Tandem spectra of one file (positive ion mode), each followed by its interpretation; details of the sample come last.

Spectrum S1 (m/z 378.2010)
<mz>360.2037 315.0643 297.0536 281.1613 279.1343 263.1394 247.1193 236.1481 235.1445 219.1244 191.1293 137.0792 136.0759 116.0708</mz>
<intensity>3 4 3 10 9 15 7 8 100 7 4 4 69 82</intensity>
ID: C19H28N3O5+; most likely C19H27N3O5 as [M+H]+. No structure assigned. Likely class: Carboxylic acids and derivatives. Estimated probability 0.98. Retention time: 1.5 min.
Annotated peaks: 116.0708 C5H10NO2+; 136.0759 C8H10NO+; 235.1445 C13H19N2O2+; 263.1394 C14H19N2O3+; 279.1343 C14H19N2O4+
Chance of each structure for C19H27N3O5 [M+H]+: Tyr-Val-Pro, CC(C)C(NC(=O)C(N)Cc1ccc(O)cc1)C(=O)N1CCCC1C(=O)O (47%); Val-Tyr-Pro, CC(C)C(N)C(=O)NC(Cc1ccc(O)cc1)C(=O)N1CCCC1C(=O)O (12%); something else (41%)

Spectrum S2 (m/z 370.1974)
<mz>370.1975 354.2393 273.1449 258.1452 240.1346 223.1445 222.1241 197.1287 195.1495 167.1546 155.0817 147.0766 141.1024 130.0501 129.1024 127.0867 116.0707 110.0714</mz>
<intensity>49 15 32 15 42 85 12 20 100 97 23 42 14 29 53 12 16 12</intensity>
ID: C17H28N3O6+; most likely C17H27N3O6 as [M+H]+. No structure assigned. Estimated probability 0.91. Retention time: 1.5 min.
Annotated peaks: 110.0714 C5H8N3+; 116.0707 C5H10NO2+; 127.0867 C6H11N2O+; 130.0501 C5H8NO3+; 141.1024 C7H13N2O+; 147.0766 C5H11N2O3+; 155.0817 C7H11N2O2+; 167.1546 C10H19N2+; 195.1495 C11H19N2O+; 197.1287 C10H17N2O2+; 222.1241 C11H16N3O2+; 223.1445 C12H19N2O2+; 240.1346 C11H18N3O3+; 258.1452 C11H20N3O4+; 273.1449 C12H21N2O5+; 370.1975 C17H28N3O6+ precursor

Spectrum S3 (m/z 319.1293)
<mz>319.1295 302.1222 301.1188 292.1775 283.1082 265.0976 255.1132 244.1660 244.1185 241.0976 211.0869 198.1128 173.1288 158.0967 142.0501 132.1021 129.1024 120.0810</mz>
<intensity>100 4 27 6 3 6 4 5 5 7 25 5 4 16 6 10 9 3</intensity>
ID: Tentative composition C16H19N2O5+. Estimated probability 0.65. Retention time: 1.5 min.
Annotated peaks: 132.1021 C6H14NO2+; 142.0501 C6H8NO3+; 158.0967 C11H12N+; 198.1128 C10H16NO3+; 211.0869 C13H11N2O+; 241.0976 C14H13N2O2+; 255.1132 C15H15N2O2+; 265.0976 C16H13N2O2+; 283.1082 C16H15N2O3+; 301.1188 C16H17N2O4+; 319.1295 C16H19N2O5+ precursor

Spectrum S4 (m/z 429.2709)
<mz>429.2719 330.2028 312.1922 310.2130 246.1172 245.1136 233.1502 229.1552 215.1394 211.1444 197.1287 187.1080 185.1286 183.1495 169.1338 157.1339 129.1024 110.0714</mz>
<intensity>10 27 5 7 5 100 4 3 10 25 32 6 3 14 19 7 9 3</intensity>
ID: Ion formula C20H37N4O6+; adduct and structure open. Likely class: Polypeptides. Estimated probability 0.99. Retention time: 1.5 min.
Annotated peaks: 157.1339 C8H17N2O+; 169.1338 C9H17N2O+; 183.1495 C10H19N2O+; 187.1080 C8H15N2O3+; 197.1287 C10H17N2O2+; 211.1444 C11H19N2O2+; 215.1394 C10H19N2O3+; 233.1502 C10H21N2O4+; 245.1136 C10H17N2O5+; 310.2130 C16H28N3O3+; 312.1922 C15H26N3O4+; 330.2028 C15H28N3O5+; 429.2719 C20H37N4O6+ precursor

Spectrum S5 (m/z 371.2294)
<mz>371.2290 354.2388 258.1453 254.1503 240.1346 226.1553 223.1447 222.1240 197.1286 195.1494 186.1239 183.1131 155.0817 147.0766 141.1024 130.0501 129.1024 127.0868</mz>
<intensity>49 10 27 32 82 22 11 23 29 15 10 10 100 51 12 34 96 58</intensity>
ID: C17H31N4O5+; most likely C17H30N4O5 as [M+H]+. No structure assigned. Estimated probability 0.98. Retention time: 1.5 min.
Annotated peaks: 127.0868 C6H11N2O+; 130.0501 C5H8NO3+; 141.1024 C7H13N2O+; 147.0766 C5H11N2O3+; 155.0817 C7H11N2O2+; 183.1131 C9H15N2O2+; 186.1239 C8H16N3O2+; 195.1494 C11H19N2O+; 197.1286 C10H17N2O2+; 222.1240 C11H16N3O2+; 223.1447 C12H19N2O2+; 226.1553 C11H20N3O2+; 240.1346 C11H18N3O3+; 254.1503 C12H20N3O3+; 258.1453 C11H20N3O4+; 371.2290 C17H31N4O5+ precursor

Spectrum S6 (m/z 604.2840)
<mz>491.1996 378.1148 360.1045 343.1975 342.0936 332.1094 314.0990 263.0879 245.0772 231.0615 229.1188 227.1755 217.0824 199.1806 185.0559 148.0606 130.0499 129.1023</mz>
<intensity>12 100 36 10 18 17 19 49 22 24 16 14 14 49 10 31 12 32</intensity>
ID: C25H42N5O12+; most likely C25H41N5O12 as [M+H]+. No structure assigned. Estimated probability 0.96. Retention time: 1.5 min.
Annotated peaks: 130.0499 C5H8NO3+; 148.0606 C5H10NO4+; 185.0559 C7H9N2O4+; 199.1806 C11H23N2O+; 217.0824 C8H13N2O5+; 227.1755 C12H23N2O2+; 229.1188 C10H17N2O4+; 231.0615 C8H11N2O6+; 245.0772 C9H13N2O6+; 263.0879 C9H15N2O7+; 314.0990 C12H16N3O7+; 332.1094 C12H18N3O8+; 342.0936 C13H16N3O8+; 360.1045 C13H18N3O9+; 378.1148 C13H20N3O10+; 491.1996 C19H31N4O11+

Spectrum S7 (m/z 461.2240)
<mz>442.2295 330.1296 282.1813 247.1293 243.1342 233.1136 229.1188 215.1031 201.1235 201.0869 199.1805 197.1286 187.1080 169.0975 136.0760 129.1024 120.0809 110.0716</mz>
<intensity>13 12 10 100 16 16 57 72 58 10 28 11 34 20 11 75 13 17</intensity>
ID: C19H33N4O9+; most likely C19H32N4O9 as [M+H]+. No structure assigned. Estimated probability 0.97. Retention time: 1.5 min.
Annotated peaks: 110.0716 C5H8N3+; 136.0760 C8H10NO+; 169.0975 C8H13N2O2+; 187.1080 C8H15N2O3+; 197.1286 C10H17N2O2+; 199.1805 C11H23N2O+; 201.0869 C8H13N2O4+; 201.1235 C9H17N2O3+; 215.1031 C9H15N2O4+; 229.1188 C10H17N2O4+; 233.1136 C9H17N2O5+; 243.1342 C11H19N2O4+; 247.1293 C10H19N2O5+; 282.1813 C14H24N3O3+; 330.1296 C13H20N3O7+

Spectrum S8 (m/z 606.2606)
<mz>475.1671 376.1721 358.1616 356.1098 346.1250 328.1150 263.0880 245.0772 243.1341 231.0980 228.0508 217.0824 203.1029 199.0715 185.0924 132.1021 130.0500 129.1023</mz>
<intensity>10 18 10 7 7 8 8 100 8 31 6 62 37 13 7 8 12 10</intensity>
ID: C24H40N5O13+; most likely C24H39N5O13 as [M+H]+. No structure assigned. Estimated probability 0.96. Retention time: 1.6 min.
Annotated peaks: 130.0500 C5H8NO3+; 132.1021 C6H14NO2+; 185.0924 C8H13N2O3+; 199.0715 C8H11N2O4+; 203.1029 C8H15N2O4+; 217.0824 C8H13N2O5+; 228.0508 C9H10NO6+; 231.0980 C9H15N2O5+; 243.1341 C11H19N2O4+; 245.0772 C9H13N2O6+; 263.0880 C9H15N2O7+; 328.1150 C13H18N3O7+; 346.1250 C13H20N3O8+; 356.1098 C14H18N3O8+; 358.1616 C15H24N3O7+; 376.1721 C15H26N3O8+; 475.1671 C18H27N4O11+

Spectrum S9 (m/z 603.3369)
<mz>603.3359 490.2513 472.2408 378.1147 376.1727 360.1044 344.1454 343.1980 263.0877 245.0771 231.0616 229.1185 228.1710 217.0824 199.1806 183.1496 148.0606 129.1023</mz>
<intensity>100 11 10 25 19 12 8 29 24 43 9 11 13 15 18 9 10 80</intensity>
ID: C26H47N6O10+; most likely C26H46N6O10 as [M+H]+. No structure assigned. Estimated probability 0.91. Retention time: 1.6 min.
Annotated peaks: 148.0606 C5H10NO4+; 183.1496 C10H19N2O+; 199.1806 C11H23N2O+; 217.0824 C8H13N2O5+; 228.1710 C11H22N3O2+; 229.1185 C10H17N2O4+; 231.0616 C8H11N2O6+; 245.0771 C9H13N2O6+; 263.0877 C9H15N2O7+; 343.1980 C15H27N4O5+; 344.1454 C14H22N3O7+; 360.1044 C13H18N3O9+; 376.1727 C15H26N3O8+; 378.1147 C13H20N3O10+; 472.2408 C20H34N5O8+; 490.2513 C20H36N5O9+; 603.3359 C26H47N6O10+ precursor

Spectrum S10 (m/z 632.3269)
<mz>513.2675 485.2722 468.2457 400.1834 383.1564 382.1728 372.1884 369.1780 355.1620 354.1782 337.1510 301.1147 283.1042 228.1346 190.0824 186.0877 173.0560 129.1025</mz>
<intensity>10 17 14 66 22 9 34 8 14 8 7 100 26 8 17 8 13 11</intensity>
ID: C26H46N7O11+; most likely C26H45N7O11 as [M+H]+. No structure assigned. Estimated probability 0.91. Retention time: 1.6 min.
Annotated peaks: 173.0560 C6H9N2O4+; 186.0877 C7H12N3O3+; 190.0824 C6H12N3O4+; 228.1346 C10H18N3O3+; 283.1042 C11H15N4O5+; 301.1147 C11H17N4O6+; 337.1510 C15H21N4O5+; 354.1782 C15H24N5O5+; 355.1620 C15H23N4O6+; 369.1780 C16H25N4O6+; 372.1884 C15H26N5O6+; 382.1728 C16H24N5O6+; 400.1834 C16H26N5O7+; 513.2675 C22H37N6O8+

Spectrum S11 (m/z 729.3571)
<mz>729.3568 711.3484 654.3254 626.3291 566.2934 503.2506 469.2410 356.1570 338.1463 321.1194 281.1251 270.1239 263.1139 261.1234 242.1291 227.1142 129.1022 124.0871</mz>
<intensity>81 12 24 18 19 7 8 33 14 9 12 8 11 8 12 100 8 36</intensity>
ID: C34H49N8O10+; most likely C34H48N8O10 as [M+H]+. No structure assigned. Estimated probability 0.98. Retention time: 1.6 min.
Annotated peaks: 124.0871 C6H10N3+; 227.1142 C9H15N4O3+; 242.1291 C14H16N3O+; 261.1234 C14H17N2O3+; 263.1139 C12H15N4O3+; 270.1239 C15H16N3O2+; 338.1463 C14H20N5O5+; 356.1570 C14H22N5O6+; 469.2410 C20H33N6O7+; 566.2934 C25H40N7O8+; 626.3291 C31H44N7O7+; 654.3254 C32H44N7O8+; 711.3484 C34H47N8O9+; 729.3568 C34H49N8O10+ precursor

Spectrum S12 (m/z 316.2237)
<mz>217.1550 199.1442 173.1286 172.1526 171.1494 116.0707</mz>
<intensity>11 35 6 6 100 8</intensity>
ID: C15H30N3O4+; most likely C15H29N3O4 as [M+H]+. No structure assigned. Estimated probability 1.00. Retention time: 1.7 min.
Annotated peaks: 116.0707 C5H10NO2+; 171.1494 C9H19N2O+; 173.1286 C8H17N2O2+; 199.1442 C10H19N2O2+; 217.1550 C10H21N2O3+
Chance of each structure for C15H29N3O4 [M+H]+: CC(C)C(N)C(=O)NC(C(=O)NC(C(=O)O)C(C)C)C(C)C (46%); something else (54%)

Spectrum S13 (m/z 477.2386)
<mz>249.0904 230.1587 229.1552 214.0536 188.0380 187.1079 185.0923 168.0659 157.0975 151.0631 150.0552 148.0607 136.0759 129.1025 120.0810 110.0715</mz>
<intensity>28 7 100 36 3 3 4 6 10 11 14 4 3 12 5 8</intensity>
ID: Ion formula C20H37N4O7S+; adduct and structure open. Estimated probability 0.95. Retention time: 1.7 min.
Annotated peaks: 110.0715 C5H8N3+; 150.0552 C8H8NO2+; 151.0631 C8H9NO2+•; 157.0975 C7H13N2O2+; 168.0659 C8H10NO3+; 185.0923 C8H13N2O3+; 214.0536 C9H12NO3S+; 229.1552 C11H21N2O3+

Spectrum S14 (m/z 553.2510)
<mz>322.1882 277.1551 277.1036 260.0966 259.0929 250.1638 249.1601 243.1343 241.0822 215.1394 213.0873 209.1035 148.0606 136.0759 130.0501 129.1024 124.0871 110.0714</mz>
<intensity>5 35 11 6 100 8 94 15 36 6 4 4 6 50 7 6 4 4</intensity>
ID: C25H37N4O10+; most likely C25H36N4O10 as [M+H]+. No structure assigned. Estimated probability 1.00. Retention time: 1.7 min.
Annotated peaks: 110.0714 C5H8N3+; 124.0871 C6H10N3+; 130.0501 C5H8NO3+; 136.0759 C8H10NO+; 148.0606 C5H10NO4+; 209.1035 C9H13N4O2+; 213.0873 C9H13N2O4+; 215.1394 C10H19N2O3+; 241.0822 C10H13N2O5+; 243.1343 C11H19N2O4+; 249.1601 C14H21N2O2+; 259.0929 C10H15N2O6+; 277.1036 C10H17N2O7+; 277.1551 C15H21N2O3+

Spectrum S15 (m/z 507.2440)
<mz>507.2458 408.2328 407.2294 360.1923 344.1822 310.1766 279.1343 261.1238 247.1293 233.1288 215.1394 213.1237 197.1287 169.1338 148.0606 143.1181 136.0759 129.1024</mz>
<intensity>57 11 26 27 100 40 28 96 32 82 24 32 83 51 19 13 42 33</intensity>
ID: C24H35N4O8+; most likely C24H34N4O8 as [M+H]+. No structure assigned. Estimated probability 1.00. Retention time: 1.7 min.
Annotated peaks: 136.0759 C8H10NO+; 143.1181 C7H15N2O+; 148.0606 C5H10NO4+; 169.1338 C9H17N2O+; 197.1287 C10H17N2O2+; 213.1237 C10H17N2O3+; 215.1394 C10H19N2O3+; 233.1288 C13H17N2O2+; 247.1293 C10H19N2O5+; 261.1238 C14H17N2O3+; 279.1343 C14H19N2O4+; 310.1766 C15H24N3O4+; 344.1822 C15H26N3O6+; 360.1923 C19H26N3O4+; 407.2294 C20H31N4O5+; 507.2458 C24H35N4O8+ precursor
Chance of each structure for C24H34N4O8 [M+H]+: CC(C)C(NC(=O)C1CCCN1C(=O)C(N)Cc1ccc(O)cc1)C(=O)NC(CCC(=O)O)C(=O)O (in silico) (16%); something else (84%)

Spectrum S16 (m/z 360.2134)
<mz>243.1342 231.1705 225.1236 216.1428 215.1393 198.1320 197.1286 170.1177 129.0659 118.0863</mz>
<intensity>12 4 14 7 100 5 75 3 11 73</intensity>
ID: C16H30N3O6+; most likely C16H29N3O6 as [M+H]+. No structure assigned. Estimated probability 1.00. Retention time: 1.7 min.
Annotated peaks: 118.0863 C5H12NO2+; 129.0659 C5H9N2O2+; 197.1286 C10H17N2O2+; 215.1393 C10H19N2O3+; 225.1236 C11H17N2O3+; 231.1705 C11H23N2O3+; 243.1342 C11H19N2O4+
Chance of each structure for C16H29N3O6 [M+H]+: Glu-Leu-Val, CC(C)CC(NC(=O)C(N)CCC(=O)O)C(=O)NC(C(=O)O)C(C)C (20%); Glu-Ile-Val, CCC(C)C(NC(=O)C(N)CCC(=O)O)C(=O)NC(C(=O)O)C(C)C (7%); something else (73%)

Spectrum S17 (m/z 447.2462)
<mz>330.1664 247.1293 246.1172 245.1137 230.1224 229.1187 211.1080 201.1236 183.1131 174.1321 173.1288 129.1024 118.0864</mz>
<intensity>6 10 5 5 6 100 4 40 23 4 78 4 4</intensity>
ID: Unassigned. Retention time: 1.7 min.

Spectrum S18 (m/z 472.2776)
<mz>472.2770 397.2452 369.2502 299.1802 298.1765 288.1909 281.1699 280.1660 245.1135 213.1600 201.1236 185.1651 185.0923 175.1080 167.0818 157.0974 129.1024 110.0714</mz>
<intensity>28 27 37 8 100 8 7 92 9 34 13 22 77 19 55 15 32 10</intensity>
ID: C21H38N5O7+; most likely C21H37N5O7 as [M+H]+. No structure assigned. Estimated probability 0.97. Retention time: 1.7 min.
Annotated peaks: 110.0714 C5H8N3+; 157.0974 C7H13N2O2+; 167.0818 C8H11N2O2+; 175.1080 C7H15N2O3+; 185.0923 C8H13N2O3+; 185.1651 C10H21N2O+; 201.1236 C9H17N2O3+; 213.1600 C11H21N2O2+; 245.1135 C10H17N2O5+; 280.1660 C14H22N3O3+; 288.1909 C13H26N3O4+; 298.1765 C14H24N3O4+; 369.2502 C18H33N4O4+; 397.2452 C19H33N4O5+; 472.2770 C21H38N5O7+ precursor

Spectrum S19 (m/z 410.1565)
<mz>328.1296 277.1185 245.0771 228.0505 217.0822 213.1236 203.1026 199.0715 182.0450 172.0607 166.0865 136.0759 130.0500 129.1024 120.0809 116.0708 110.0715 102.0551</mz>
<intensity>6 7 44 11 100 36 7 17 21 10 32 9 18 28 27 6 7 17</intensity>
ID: C18H24N3O8+; most likely C18H23N3O8 as [M+H]+. No structure assigned. Estimated probability 0.98. Retention time: 1.8 min.
Annotated peaks: 102.0551 C4H8NO2+; 110.0715 C5H8N3+; 116.0708 C5H10NO2+; 130.0500 C5H8NO3+; 136.0759 C8H10NO+; 166.0865 C9H12NO2+; 172.0607 C7H10NO4+; 182.0450 C8H8NO4+; 199.0715 C8H11N2O4+; 203.1026 C8H15N2O4+; 213.1236 C10H17N2O3+; 217.0822 C8H13N2O5+; 228.0505 C9H10NO6+; 245.0771 C9H13N2O6+; 277.1185 C14H17N2O4+; 328.1296 C17H18N3O4+
Chance of each structure for C18H23N3O8 [M+H]+: Asp-Glu-Phe, NC(CC(=O)O)C(=O)NC(CCC(=O)O)C(=O)NC(Cc1ccccc1)C(=O)O (46%); something else (54%)

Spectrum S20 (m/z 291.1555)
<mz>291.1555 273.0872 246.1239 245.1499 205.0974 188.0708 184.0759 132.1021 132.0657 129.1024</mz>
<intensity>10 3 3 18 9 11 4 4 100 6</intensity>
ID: C12H23N2O6+; most likely C12H22N2O6 as [M+H]+. No structure assigned. Estimated probability 0.97. Retention time: 1.8 min.
Annotated peaks: 132.0657 C5H10NO3+; 188.0708 C11H10NO2+; 205.0974 C11H13N2O2+; 245.1499 C11H21N2O4+; 291.1555 C12H23N2O6+ precursor

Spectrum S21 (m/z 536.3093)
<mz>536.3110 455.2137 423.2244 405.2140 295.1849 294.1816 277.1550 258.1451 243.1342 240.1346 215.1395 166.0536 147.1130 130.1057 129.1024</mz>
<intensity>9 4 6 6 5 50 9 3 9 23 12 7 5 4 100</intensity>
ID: C26H42N5O7+; most likely C26H41N5O7 as [M+H]+. No structure assigned. Estimated probability 0.98. Retention time: 1.8 min.
Annotated peaks: 147.1130 C6H15N2O2+; 215.1395 C10H19N2O3+; 240.1346 C11H18N3O3+; 243.1342 C11H19N2O4+; 277.1550 C15H21N2O3+; 294.1816 C15H24N3O3+; 405.2140 C20H29N4O5+; 423.2244 C20H31N4O6+; 536.3110 C26H42N5O7+ precursor

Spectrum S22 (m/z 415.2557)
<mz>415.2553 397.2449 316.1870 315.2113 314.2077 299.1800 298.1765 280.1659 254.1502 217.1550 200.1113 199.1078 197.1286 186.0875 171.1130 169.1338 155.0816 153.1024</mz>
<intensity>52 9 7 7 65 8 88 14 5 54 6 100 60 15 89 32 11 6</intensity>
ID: C19H35N4O6+; most likely C19H34N4O6 as [M+H]+. No structure assigned. Likely class: Polypeptides. Estimated probability 1.00. Retention time: 1.8 min.
Annotated peaks: 153.1024 C8H13N2O+; 155.0816 C7H11N2O2+; 169.1338 C9H17N2O+; 171.1130 C8H15N2O2+; 186.0875 C7H12N3O3+; 197.1286 C10H17N2O2+; 199.1078 C9H15N2O3+; 217.1550 C10H21N2O3+; 254.1502 C12H20N3O3+; 280.1659 C14H22N3O3+; 298.1765 C14H24N3O4+; 314.2077 C15H28N3O4+; 316.1870 C14H26N3O5+; 397.2449 C19H33N4O5+; 415.2553 C19H35N4O6+ precursor
Chance of each structure for C19H34N4O6 [M+H]+: CC(C)C(NC(=O)C(NC(=O)C1CCCN1C(=O)C(N)C(C)O)C(C)C)C(=O)O (in silico) (18%); something else (82%)

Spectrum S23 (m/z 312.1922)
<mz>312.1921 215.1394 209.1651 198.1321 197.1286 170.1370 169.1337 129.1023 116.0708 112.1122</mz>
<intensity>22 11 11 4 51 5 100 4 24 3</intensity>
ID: Ion formula C15H26N3O4+; adduct and structure open. Estimated probability 1.00. Retention time: 1.8 min.
Annotated peaks: 116.0708 C5H10NO2+; 169.1337 C9H17N2O+; 197.1286 C10H17N2O2+; 209.1651 C12H21N2O+; 215.1394 C10H19N2O3+; 312.1921 C15H26N3O4+ precursor

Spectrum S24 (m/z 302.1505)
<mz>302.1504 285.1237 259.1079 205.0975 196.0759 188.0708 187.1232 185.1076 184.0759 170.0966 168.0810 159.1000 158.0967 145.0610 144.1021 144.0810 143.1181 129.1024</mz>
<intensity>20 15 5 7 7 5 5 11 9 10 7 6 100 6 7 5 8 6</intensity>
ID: C16H20N3O3+; most likely C16H19N3O3 as [M+H]+. No structure assigned. Estimated probability 0.99. Retention time: 1.9 min.
Annotated peaks: 143.1181 C7H15N2O+; 144.0810 C10H10N+; 144.1021 C7H14NO2+; 145.0610 C5H9N2O3+; 158.0967 C11H12N+; 168.0810 C12H10N+; 170.0966 C12H12N+; 184.0759 C12H10NO+; 185.1076 C12H13N2+; 187.1232 C12H15N2+; 188.0708 C11H10NO2+; 196.0759 C13H10NO+; 205.0975 C11H13N2O2+; 259.1079 C14H15N2O3+; 285.1237 C16H17N2O3+; 302.1504 C16H20N3O3+ precursor
Chance of each structure for C16H19N3O3 [M+H]+: CC(NC(=O)C1Cc2c([nH]c3ccccc23)C(C)N1)C(=O)O (in silico) (16%); something else (84%)

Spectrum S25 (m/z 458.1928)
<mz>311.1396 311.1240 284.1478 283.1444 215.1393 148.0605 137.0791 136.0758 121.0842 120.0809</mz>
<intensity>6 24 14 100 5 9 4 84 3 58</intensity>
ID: C23H28N3O7+; most likely C23H27N3O7 as [M+H]+. No structure assigned. Estimated probability 1.00. Retention time: 1.9 min.
Annotated peaks: 136.0758 C8H10NO+; 148.0605 C5H10NO4+; 215.1393 C10H19N2O3+; 283.1444 C17H19N2O2+; 311.1240 C14H19N2O6+; 311.1396 C18H19N2O3+
Chance of each structure for C23H27N3O7 [M+H]+: Phe-Tyr-Glu, NC(Cc1ccccc1)C(=O)NC(Cc1ccc(O)cc1)C(=O)NC(CCC(=O)O)C(=O)O (47%); Tyr-Phe-Glu, NC(Cc1ccc(O)cc1)C(=O)NC(Cc1ccccc1)C(=O)NC(CCC(=O)O)C(=O)O (4%); something else (49%)

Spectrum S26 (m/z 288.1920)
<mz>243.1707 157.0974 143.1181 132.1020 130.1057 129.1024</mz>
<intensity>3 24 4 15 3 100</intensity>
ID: C13H26N3O4+; most likely C13H25N3O4 as [M+H]+. No structure assigned. Estimated probability 0.97. Retention time: 1.9 min.
Annotated peaks: 132.1020 C6H14NO2+; 157.0974 C7H13N2O2+
Chance of each structure for C13H25N3O4 [M+H]+: Gly-Val-Leu, CC(C)CC(NC(=O)C(NC(=O)CN)C(C)C)C(=O)O (32%); Gly-Val-Ile, CCC(C)C(NC(=O)C(NC(=O)CN)C(C)C)C(=O)O (7%); something else (61%)

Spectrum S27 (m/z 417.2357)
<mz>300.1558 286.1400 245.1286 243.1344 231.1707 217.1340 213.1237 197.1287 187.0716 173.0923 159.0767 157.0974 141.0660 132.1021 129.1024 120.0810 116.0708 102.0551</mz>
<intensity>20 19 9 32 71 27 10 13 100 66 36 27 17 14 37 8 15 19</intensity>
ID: C18H33N4O7+; most likely C18H32N4O7 as [M+H]+. No structure assigned. Estimated probability 0.90. Retention time: 1.9 min.
Annotated peaks: 102.0551 C4H8NO2+; 116.0708 C5H10NO2+; 132.1021 C6H14NO2+; 141.0660 C6H9N2O2+; 157.0974 C7H13N2O2+; 159.0767 C6H11N2O3+; 173.0923 C7H13N2O3+; 187.0716 C7H11N2O4+; 197.1287 C10H17N2O2+; 213.1237 C10H17N2O3+; 217.1340 C13H17N2O+; 231.1707 C11H23N2O3+; 243.1344 C11H19N2O4+; 286.1400 C12H20N3O5+; 300.1558 C13H22N3O5+

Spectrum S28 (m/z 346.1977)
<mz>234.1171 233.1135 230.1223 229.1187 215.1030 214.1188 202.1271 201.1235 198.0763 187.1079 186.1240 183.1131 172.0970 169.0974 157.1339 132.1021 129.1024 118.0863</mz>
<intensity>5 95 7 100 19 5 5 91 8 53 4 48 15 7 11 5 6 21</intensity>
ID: C15H28N3O6+; most likely C15H27N3O6 as [M+H]+. No structure assigned. Estimated probability 1.00. Retention time: 2.0 min.
Annotated peaks: 118.0863 C5H12NO2+; 132.1021 C6H14NO2+; 157.1339 C8H17N2O+; 169.0974 C8H13N2O2+; 172.0970 C8H14NO3+; 183.1131 C9H15N2O2+; 187.1079 C8H15N2O3+; 198.0763 C9H12NO4+; 201.1235 C9H17N2O3+; 214.1188 C9H16N3O3+; 215.1030 C9H15N2O4+; 229.1187 C10H17N2O4+; 233.1135 C9H17N2O5+

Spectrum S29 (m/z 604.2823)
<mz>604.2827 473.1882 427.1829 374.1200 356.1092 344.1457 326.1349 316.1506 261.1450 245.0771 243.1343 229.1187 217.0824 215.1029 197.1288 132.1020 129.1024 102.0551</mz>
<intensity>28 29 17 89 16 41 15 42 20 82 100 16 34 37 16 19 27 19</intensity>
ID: C25H42N5O12+; most likely C25H41N5O12 as [M+H]+. No structure assigned. Estimated probability 1.00. Retention time: 2.0 min.
Annotated peaks: 102.0551 C4H8NO2+; 132.1020 C6H14NO2+; 197.1288 C10H17N2O2+; 215.1029 C9H15N2O4+; 217.0824 C8H13N2O5+; 229.1187 C10H17N2O4+; 243.1343 C11H19N2O4+; 245.0771 C9H13N2O6+; 261.1450 C11H21N2O5+; 316.1506 C13H22N3O6+; 326.1349 C14H20N3O6+; 344.1457 C14H22N3O7+; 356.1092 C14H18N3O8+; 374.1200 C14H20N3O9+; 473.1882 C19H29N4O10+; 604.2827 C25H42N5O12+ precursor

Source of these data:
Species: Mycobacterium sp. BK086
MS platform: Q Exactive
Run details: medium: R2A; method: C18 reverse phase, positive mode, Q Exactive; material: culture supernatant; extract: methanol-water (1:1); strain: Mycobacterium sp. BK086
Data set: Populus trees 153 microbial isolates
Tags: Populus tree, Plant-microbiome
Accession: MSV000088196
